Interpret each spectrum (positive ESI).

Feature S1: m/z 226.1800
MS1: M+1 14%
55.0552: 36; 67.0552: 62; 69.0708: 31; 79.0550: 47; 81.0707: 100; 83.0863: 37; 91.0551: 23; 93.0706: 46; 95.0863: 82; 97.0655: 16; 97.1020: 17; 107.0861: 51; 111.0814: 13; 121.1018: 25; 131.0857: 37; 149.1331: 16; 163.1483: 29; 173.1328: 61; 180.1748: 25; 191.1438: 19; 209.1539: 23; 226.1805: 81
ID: Level 3: related to the [M+H-H2O]+ ion of Brassylic acid, O=C(O)CCCCCCCCCCCC(=O)O, with +HN -O (-0.9840 Da). That gives C13H24NO2+. The scaffold is a hypothesis. RT 2.9 min. CE 40.
Assigned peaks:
  79.0550 C6H7+
  81.0707 C6H9+
  83.0863 C6H11+
  91.0551 C7H7+
  93.0706 C7H9+
  95.0863 C7H11+
  97.0655 C6H9O+
  97.1020 C7H13+
  107.0861 C8H11+
  111.0814 C7H11O+
  121.1018 C9H13+
  131.0857 C10H11+ loss of C3H13NO2
  149.1331 C11H17+ loss of C2H7NO2
  163.1483 C12H19+ loss of CH5NO2
  173.1328 C13H17+ loss of 2 H2O + NH3
  180.1748 C12H22N+ loss of CH2O2
  191.1438 C13H19O+ loss of H2O + NH3
  209.1539 C13H21O2+ loss of NH3
  226.1805 C13H24NO2+ precursor

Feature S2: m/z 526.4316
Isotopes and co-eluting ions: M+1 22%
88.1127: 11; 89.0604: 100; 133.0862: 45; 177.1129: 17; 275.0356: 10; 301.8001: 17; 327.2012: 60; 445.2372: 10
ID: Ion C27H60NO8+, likely [M+NH4]+ of C27H56O8; structure open. Class: Organooxygen compounds. (p = 0.96). RT 3.0 min. CE 40.
Possible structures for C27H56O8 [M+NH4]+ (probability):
  CCCCCCCCCCCCCOCCOCCOCCOCCOCCOCCOCCO, p=19%
  CCCCCCCCCCCC(C)OCCOCCOCCOCCOCCOCCOCCO (in silico), p=10%
  none of these, p=71%

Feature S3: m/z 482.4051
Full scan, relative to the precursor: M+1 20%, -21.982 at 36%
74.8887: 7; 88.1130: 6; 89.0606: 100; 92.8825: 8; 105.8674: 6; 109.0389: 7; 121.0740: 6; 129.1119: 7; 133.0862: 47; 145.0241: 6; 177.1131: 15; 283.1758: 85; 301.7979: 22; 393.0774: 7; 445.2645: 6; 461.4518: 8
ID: Ion C25H56NO7+, likely [M+NH4]+ of C25H52O7; structure open. Class: Organooxygen compounds. (p = 0.90). RT 3.0 min. CE 40.
Possible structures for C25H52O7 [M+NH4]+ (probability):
  CCCCCCCCCCCCCOCCOCCOCCOCCOCCOCCO, p=28%
  CCCCCCCCCCCC(C)OCCOCCOCCOCCOCCOCCO (in silico), p=6%
  none of these, p=66%

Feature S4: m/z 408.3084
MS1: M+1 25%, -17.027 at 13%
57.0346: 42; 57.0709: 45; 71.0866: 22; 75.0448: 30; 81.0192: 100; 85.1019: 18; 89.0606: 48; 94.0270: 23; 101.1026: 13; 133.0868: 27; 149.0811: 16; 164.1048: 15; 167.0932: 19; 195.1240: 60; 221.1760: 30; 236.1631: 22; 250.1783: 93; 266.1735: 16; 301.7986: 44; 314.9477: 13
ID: Ion formula C22H43NNaO4+; adduct and structure open. Another ion of the same compound would help confirm this. (p = 0.93). RT 3.0 min. CE 40.
Assigned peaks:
  57.0346 C3H5O+
  57.0709 C4H9+
  71.0866 C5H11+
  75.0448 C3H7O2+
  81.0192 CH5O4+
  85.1019 C6H13+
  94.0270 C3H5NNaO+
  149.0811 C6H13O4+
  164.1048 C8H15NNaO+
  221.1760 C11H25O4+
  236.1631 C12H23NNaO2+
  250.1783 C13H25NNaO2+
  266.1735 C13H25NNaO3+

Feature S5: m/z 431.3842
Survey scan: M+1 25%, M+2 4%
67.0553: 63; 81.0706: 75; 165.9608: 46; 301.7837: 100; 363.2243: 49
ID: Not annotated. RT 3.0 min. CE 40.

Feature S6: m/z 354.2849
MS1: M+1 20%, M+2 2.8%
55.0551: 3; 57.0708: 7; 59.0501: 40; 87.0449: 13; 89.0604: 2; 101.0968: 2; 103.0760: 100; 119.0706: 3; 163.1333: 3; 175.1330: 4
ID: Ion C17H40NO6+, likely [M+NH4]+ of C17H36O6; structure open. Class: Organooxygen compounds. (p = 0.95). RT 3.0 min. CE 40.
Assigned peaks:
  57.0708 C4H9+
  59.0501 C3H7O+
  87.0449 C4H7O2+
  103.0760 C5H11O2+
Possible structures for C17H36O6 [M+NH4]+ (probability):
  CCCCOCCOCCOCOCCOCCOCCCC, p=38%
  none of these, p=62%

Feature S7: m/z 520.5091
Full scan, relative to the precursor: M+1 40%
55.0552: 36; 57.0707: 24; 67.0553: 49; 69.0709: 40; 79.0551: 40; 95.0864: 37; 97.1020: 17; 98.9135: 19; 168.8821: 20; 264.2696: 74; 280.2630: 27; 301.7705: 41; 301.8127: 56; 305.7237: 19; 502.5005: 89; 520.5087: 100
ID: Level 3: Cer 18:1;O2/16:0 | C34H67NO3 | [M+H-H2O]+. RT 3.0 min. CE 40.
Assigned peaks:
  55.0552 C4H7+
  57.0707 C4H9+
  67.0553 C5H7+
  69.0709 C5H9+
  79.0551 C6H7+
  95.0864 C7H11+
  97.1020 C7H13+
  264.2696 C18H34N+
  502.5005 C34H64NO+ loss of H2O
  520.5087 C34H66NO2+ precursor

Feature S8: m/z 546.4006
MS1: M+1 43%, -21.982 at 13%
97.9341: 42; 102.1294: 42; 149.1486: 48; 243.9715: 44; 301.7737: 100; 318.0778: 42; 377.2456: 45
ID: Unassigned. RT 3.1 min. CE 40.

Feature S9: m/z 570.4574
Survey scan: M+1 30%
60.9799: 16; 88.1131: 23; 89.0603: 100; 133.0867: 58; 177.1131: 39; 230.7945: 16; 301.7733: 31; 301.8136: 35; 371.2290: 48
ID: Ion formula C29H64NO9+; adduct and structure open. Class: Organooxygen compounds. (p = 0.97). RT 3.1 min. CE 40.
Assigned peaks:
  89.0603 C4H9O2+
  133.0867 C6H13O3+
  177.1131 C8H17O4+
  371.2290 C16H35O9+

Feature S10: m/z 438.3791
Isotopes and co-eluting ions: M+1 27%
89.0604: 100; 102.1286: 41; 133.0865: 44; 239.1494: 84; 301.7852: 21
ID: Ion formula C23H52NO6+; adduct and structure open. Class: Organooxygen compounds. (p = 0.96). RT 3.1 min. CE 40.
Assigned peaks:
  239.1494 C10H23O6+

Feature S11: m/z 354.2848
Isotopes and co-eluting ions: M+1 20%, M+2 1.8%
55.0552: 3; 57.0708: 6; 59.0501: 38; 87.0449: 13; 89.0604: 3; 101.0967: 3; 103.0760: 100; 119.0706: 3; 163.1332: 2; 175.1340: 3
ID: Ion C17H40NO6+, likely [M+NH4]+ of C17H36O6; structure open. Class: Organooxygen compounds. (p = 0.95). RT 3.1 min. CE 40.
Assigned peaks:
  57.0708 C4H9+
  59.0501 C3H7O+
  87.0449 C4H7O2+
  103.0760 C5H11O2+
Possible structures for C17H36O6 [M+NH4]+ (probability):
  CCCCOCCOCCOCOCCOCCOCCCC, p=38%
  none of these, p=62%

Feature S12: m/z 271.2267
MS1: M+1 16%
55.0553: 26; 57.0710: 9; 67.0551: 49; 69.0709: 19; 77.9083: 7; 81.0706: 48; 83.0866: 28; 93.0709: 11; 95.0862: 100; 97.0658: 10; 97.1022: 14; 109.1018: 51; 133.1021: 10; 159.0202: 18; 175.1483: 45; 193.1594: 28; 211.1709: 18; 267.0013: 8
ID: Ion formula C16H31O3+; adduct and structure open. (p = 0.98). RT 3.1 min. CE 40.
Assigned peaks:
  55.0553 C4H7+
  57.0710 C4H9+
  67.0551 C5H7+
  69.0709 C5H9+
  81.0706 C6H9+
  83.0866 C6H11+
  93.0709 C7H9+
  95.0862 C7H11+
  97.0658 C6H9O+
  97.1022 C7H13+
  109.1018 C8H13+
  133.1021 C10H13+
  175.1483 C13H19+ loss of C3H12O3
  193.1594 C13H21O+ loss of C3H10O2
  211.1709 C13H23O2+ loss of C3H8O

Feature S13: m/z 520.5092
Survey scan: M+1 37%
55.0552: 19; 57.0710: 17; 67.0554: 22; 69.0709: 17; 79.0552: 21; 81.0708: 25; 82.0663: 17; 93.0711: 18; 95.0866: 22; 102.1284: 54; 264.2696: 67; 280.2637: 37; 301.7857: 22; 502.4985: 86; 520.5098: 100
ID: Lipid: Cer 18:1;O2/16:0 (C34H67NO3, [M+H-H2O]+). RT 3.1 min. CE 40.
Assigned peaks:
  55.0552 C4H7+
  57.0710 C4H9+
  67.0554 C5H7+
  69.0709 C5H9+
  79.0552 C6H7+
  81.0708 C6H9+
  82.0663 C5H8N+
  93.0711 C7H9+
  95.0866 C7H11+
  102.1284 C6H16N+
  264.2696 C18H34N+
  520.5098 C34H66NO2+ precursor

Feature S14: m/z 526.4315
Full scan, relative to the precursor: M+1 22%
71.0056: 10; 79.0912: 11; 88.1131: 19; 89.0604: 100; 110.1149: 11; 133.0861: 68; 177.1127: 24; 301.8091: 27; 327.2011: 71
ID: Ion C27H60NO8+, likely [M+NH4]+ of C27H56O8; structure open. Class: Organooxygen compounds. (p = 0.95). RT 3.1 min. CE 40.
Possible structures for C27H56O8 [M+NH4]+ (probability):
  CCCCCCCCCCCCCOCCOCCOCCOCCOCCOCCOCCO, p=19%
  CCCCCCCCCCCC(C)OCCOCCOCCOCCOCCOCCOCCO (in silico), p=10%
  none of these, p=71%

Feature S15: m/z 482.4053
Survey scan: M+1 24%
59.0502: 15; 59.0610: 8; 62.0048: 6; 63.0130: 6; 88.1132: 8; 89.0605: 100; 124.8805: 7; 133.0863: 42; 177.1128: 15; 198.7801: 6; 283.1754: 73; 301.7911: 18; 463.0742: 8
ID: Ion C25H56NO7+, likely [M+NH4]+ of C25H52O7; structure open. Class: Organooxygen compounds. (p = 0.91). RT 3.1 min. CE 40.
Assigned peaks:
  59.0502 C3H7O+
Possible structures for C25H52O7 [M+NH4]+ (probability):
  CCCCCCCCCCCCCOCCOCCOCCOCCOCCOCCO, p=28%
  CCCCCCCCCCCC(C)OCCOCCOCCOCCOCCOCCO (in silico), p=6%
  none of these, p=66%

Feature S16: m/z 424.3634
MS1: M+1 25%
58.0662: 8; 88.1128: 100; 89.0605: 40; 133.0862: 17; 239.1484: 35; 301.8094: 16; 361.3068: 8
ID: Ion formula C22H50NO6+; adduct and structure open. Class: Organooxygen compounds. (p = 0.99). RT 3.1 min. CE 40.

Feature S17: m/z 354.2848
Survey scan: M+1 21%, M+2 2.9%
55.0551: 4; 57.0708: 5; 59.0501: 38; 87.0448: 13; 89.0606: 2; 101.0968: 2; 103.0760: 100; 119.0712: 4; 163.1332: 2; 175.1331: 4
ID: Ion C17H40NO6+, likely [M+NH4]+ of C17H36O6; structure open. Class: Organooxygen compounds. (p = 0.95). RT 3.2 min. CE 40.
Assigned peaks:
  57.0708 C4H9+
  59.0501 C3H7O+
  87.0448 C4H7O2+
  103.0760 C5H11O2+
  175.1331 C9H19O3+
Possible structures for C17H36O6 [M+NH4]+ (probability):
  CCCCOCCOCCOCOCCOCCOCCCC, p=38%
  none of these, p=62%

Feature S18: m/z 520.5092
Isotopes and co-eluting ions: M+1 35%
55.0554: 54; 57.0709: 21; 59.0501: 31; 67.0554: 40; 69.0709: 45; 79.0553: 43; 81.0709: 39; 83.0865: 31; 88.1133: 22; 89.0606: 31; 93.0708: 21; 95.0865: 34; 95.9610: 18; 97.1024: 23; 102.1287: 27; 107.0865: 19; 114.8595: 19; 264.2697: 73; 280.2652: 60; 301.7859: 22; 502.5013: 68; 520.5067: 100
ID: Level 3: Cer 18:1;O2/16:0 | C34H67NO3 | [M+H-H2O]+. RT 3.2 min. CE 40.
Assigned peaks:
  55.0554 C4H7+
  57.0709 C4H9+
  59.0501 C3H7O+
  67.0554 C5H7+
  69.0709 C5H9+
  79.0553 C6H7+
  81.0709 C6H9+
  83.0865 C6H11+
  88.1133 C5H14N+
  93.0708 C7H9+
  95.0865 C7H11+
  97.1024 C7H13+
  102.1287 C6H16N+
  107.0865 C8H11+
  264.2697 C18H34N+
  280.2652 C18H34NO+
  502.5013 C34H64NO+ loss of H2O
  520.5067 C34H66NO2+ precursor

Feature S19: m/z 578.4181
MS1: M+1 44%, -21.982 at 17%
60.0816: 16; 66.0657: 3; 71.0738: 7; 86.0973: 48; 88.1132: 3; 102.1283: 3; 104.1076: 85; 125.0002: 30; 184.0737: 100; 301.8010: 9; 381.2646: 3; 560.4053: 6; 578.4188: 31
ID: Level 3: LPC 22:1 | C30H60NO7P | [M+H]+. RT 3.2 min. CE 40.
Assigned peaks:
  60.0816 C3H10N+
  86.0973 C5H12N+
  104.1076 C5H14NO+
  125.0002 C2H6O4P+
  184.0737 C5H15NO4P+
  578.4188 C30H61NO7P+ precursor

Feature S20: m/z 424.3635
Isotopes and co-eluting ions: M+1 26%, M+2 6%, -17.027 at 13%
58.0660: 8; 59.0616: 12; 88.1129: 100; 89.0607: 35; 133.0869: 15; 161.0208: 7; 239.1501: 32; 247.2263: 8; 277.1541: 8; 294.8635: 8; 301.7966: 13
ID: Ion formula C22H50NO6+; adduct and structure open. Class: Organooxygen compounds. (p = 0.94). RT 3.2 min. CE 40.
Assigned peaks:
  239.1501 C10H23O6+

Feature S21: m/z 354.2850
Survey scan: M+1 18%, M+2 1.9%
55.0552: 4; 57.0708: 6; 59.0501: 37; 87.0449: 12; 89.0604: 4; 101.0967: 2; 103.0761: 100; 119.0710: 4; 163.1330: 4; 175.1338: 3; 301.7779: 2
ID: Ion C17H40NO6+, likely [M+NH4]+ of C17H36O6; structure open. Class: Organooxygen compounds. (p = 0.95). RT 3.2 min. CE 40.
Assigned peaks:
  57.0708 C4H9+
  59.0501 C3H7O+
  87.0449 C4H7O2+
  103.0761 C5H11O2+
Possible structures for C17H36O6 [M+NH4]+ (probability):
  CCCCOCCOCCOCOCCOCCOCCCC, p=38%
  none of these, p=62%

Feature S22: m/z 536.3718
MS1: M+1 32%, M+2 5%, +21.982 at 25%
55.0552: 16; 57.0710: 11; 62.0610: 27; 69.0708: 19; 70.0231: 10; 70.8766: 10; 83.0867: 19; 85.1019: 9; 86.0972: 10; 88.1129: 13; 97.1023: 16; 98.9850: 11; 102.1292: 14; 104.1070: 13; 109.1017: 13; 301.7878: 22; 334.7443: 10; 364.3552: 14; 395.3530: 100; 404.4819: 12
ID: Fragments are those of a lysophosphatidylethanolamine. Mass fits LPE 22:1, C27H54NO7P, as [M+H]+. Double-bond position and branching are not determined. RT 3.2 min. CE 40.
Assigned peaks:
  55.0552 C4H7+
  57.0710 C4H9+
  62.0610 C2H8NO+
  69.0708 C5H9+
  83.0867 C6H11+
  85.1019 C6H13+
  88.1129 C5H14N+
  97.1023 C7H13+
  98.9850 H4O4P+
  102.1292 C6H16N+
  109.1017 C8H13+
  395.3530 C25H47O3+

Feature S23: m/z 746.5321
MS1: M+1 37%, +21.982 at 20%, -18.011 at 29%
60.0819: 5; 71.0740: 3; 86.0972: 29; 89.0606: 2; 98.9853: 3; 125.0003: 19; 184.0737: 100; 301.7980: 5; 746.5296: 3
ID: [M+H]+ of PC 32:2;O, C40H76NO9P. (p = 0.96). RT 3.2 min. CE 40.
Assigned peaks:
  60.0819 C3H10N+
  86.0972 C5H12N+
  125.0003 C2H6O4P+
  184.0737 C5H15NO4P+
  746.5296 C40H77NO9P+ precursor

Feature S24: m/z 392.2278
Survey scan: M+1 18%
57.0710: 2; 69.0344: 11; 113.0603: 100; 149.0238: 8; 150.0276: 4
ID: Ion formula C18H34NO8+; adduct and structure open. (p = 0.93). RT 3.3 min. CE 40.
Assigned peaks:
  69.0344 C4H5O+
  113.0603 C6H9O2+
  149.0238 C8H5O3+

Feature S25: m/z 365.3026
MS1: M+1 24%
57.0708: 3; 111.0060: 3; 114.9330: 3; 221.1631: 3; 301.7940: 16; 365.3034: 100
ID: Unassigned. RT 3.3 min. CE 40.

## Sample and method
Species: Homo sapiens
Instrument: Thermo Q Exactive HF hybrid Orbitrap
Material: A549 cells
Strain: A549
Time: 4 days
Treatment: mock infection (DMEM only)
Study: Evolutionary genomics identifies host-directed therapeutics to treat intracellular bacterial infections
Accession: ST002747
